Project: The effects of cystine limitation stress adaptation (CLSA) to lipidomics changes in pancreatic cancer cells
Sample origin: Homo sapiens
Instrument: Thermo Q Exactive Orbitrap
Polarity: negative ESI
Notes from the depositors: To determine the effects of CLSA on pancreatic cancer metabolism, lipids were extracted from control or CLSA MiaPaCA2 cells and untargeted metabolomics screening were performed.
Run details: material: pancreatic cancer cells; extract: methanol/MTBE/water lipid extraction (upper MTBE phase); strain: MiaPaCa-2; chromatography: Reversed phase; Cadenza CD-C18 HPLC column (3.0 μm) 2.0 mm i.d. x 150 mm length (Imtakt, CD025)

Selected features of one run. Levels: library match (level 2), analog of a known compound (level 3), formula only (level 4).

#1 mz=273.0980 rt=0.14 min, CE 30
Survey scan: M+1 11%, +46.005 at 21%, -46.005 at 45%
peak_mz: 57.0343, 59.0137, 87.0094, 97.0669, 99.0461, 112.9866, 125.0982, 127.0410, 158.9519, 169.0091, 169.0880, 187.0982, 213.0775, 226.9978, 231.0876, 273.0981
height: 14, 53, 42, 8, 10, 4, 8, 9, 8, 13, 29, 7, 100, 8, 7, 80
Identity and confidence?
Ion formula C12H17O7-; adduct and structure open. (p = 0.99).
Peaks: 57.0343 C3H5O- | 59.0137 C2H3O2- | 87.0094 C3H3O3- | 97.0669 C6H9O- | 99.0461 C5H7O2- | 125.0982 C8H13O- | 127.0410 C6H7O3- | 169.0880 C9H13O3- | 187.0982 C9H15O4- (C3H2O3 lost) | 213.0775 C10H13O5- (C2H4O2 lost) | 231.0876 C10H15O6- (C2H2O lost) | 273.0981 C12H17O7- (precursor)

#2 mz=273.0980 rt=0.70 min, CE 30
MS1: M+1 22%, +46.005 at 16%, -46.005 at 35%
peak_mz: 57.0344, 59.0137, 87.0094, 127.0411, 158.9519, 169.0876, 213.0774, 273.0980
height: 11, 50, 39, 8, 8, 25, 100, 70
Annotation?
Ion formula C12H17O7-; adduct and structure open. (p = 0.99).
Peaks: 57.0344 C3H5O- | 59.0137 C2H3O2- | 87.0094 C3H3O3- | 127.0411 C6H7O3- | 169.0876 C9H13O3- | 213.0774 C10H13O5- (C2H4O2 lost) | 273.0980 C12H17O7- (precursor)

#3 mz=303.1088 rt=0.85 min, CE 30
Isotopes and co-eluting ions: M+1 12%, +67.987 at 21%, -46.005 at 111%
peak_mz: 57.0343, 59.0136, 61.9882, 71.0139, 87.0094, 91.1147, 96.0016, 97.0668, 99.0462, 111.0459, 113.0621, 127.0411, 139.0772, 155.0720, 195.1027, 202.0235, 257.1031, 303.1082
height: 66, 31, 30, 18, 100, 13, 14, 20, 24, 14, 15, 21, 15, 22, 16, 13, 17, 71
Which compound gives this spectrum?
Ion formula C13H19O8-; adduct and structure open. (p = 0.91).
Peaks: 57.0343 C3H5O- | 59.0136 C2H3O2- | 71.0139 C3H3O2- | 87.0094 C3H3O3- | 97.0668 C6H9O- | 99.0462 C5H7O2- | 111.0459 C6H7O2- | 127.0411 C6H7O3- | 139.0772 C8H11O2- | 155.0720 C8H11O3- | 195.1027 C11H15O3- | 257.1031 C12H17O6- (CH2O2 lost) | 303.1082 C13H19O8- (precursor)

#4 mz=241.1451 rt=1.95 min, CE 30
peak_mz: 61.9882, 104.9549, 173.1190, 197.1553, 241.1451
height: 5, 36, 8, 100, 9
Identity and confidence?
C13H21O4-; most likely C13H22O4 as [M-H]-. No structure assigned. (p = 0.94).
Peaks: 173.1190 C9H17O3- (C4H4O lost) | 197.1553 C12H21O2- (CO2 lost) | 241.1451 C13H21O4- (precursor)

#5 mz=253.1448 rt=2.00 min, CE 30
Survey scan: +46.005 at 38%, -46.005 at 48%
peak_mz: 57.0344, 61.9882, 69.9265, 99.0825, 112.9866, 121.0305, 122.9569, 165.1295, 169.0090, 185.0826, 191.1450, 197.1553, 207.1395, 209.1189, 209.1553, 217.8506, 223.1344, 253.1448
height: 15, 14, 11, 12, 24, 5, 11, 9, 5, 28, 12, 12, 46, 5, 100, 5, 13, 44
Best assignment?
Ion formula C14H21O4-; adduct and structure open. (p = 1.00).
Peaks: 57.0344 C3H5O- | 99.0825 C6H11O- | 121.0305 C7H5O2- | 165.1295 C11H17O- (C3H4O3 lost) | 185.0826 C9H13O4- (C5H8 lost) | 191.1450 C13H19O- (CH2O3 lost) | 197.1553 C12H21O2- (C2O2 lost) | 207.1395 C13H19O2- (CH2O2 lost) | 209.1189 C12H17O3- (C2H4O lost) | 209.1553 C13H21O2- (CO2 lost) | 223.1344 C13H19O3- (CH2O lost) | 253.1448 C14H21O4- (precursor)

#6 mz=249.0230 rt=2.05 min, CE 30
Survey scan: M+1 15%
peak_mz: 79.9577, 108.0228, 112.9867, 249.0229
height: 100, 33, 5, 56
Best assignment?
C12H9O4S-; most likely C12H10O4S as [M-H]-. No structure assigned. Likely class: Benzene and substituted derivatives. (p = 0.95).
Candidates for C12H10O4S [M-H]-, with the chance of each: 0.13 Bisphenol S, O=S(=O)(c1ccc(O)cc1)c1ccc(O)cc1 | 0.05 2,4 Bisphenol S, O=S(=O)(c1ccc(O)cc1)c1ccccc1O | 0.82 other

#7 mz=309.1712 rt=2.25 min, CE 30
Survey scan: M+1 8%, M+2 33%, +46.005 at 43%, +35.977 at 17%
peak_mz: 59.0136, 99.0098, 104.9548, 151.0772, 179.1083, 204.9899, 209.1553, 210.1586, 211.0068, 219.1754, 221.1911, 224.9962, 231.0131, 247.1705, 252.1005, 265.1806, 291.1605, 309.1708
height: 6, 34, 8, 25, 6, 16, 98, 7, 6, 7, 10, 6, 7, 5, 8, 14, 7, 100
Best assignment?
Ion formula C17H25O5-; adduct and structure open. (p = 0.96).
Peaks: 59.0136 C2H3O2- | 99.0098 C4H3O3- | 151.0772 C9H11O2- | 179.1083 C11H15O2- | 209.1553 C13H21O2- | 219.1754 C15H23O- (C2H2O4 lost) | 221.1911 C15H25O- (C2O4 lost) | 247.1705 C16H23O2- (CH2O3 lost) | 265.1806 C16H25O3- (CO2 lost) | 291.1605 C17H23O4- (H2O lost) | 309.1708 C17H25O5- (precursor)

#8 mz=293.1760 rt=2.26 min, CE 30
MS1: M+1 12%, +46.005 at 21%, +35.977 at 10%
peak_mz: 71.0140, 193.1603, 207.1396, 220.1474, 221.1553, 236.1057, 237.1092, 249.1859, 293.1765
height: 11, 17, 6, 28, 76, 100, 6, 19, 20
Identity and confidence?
Putatively 6-Gingerol (C17H26O4, [M-H]-): CCCCCC(O)CC(=O)CCc1ccc(O)c(OC)c1.
Peaks: 71.0140 C3H3O2- | 193.1603 C13H21O- | 207.1396 C13H19O2- (C4H6O2 lost) | 220.1474 C14H20O2-• | 221.1553 C14H21O2- (C3H4O2 lost) | 236.1057 C13H16O4-• | 293.1765 C17H25O4- (precursor)
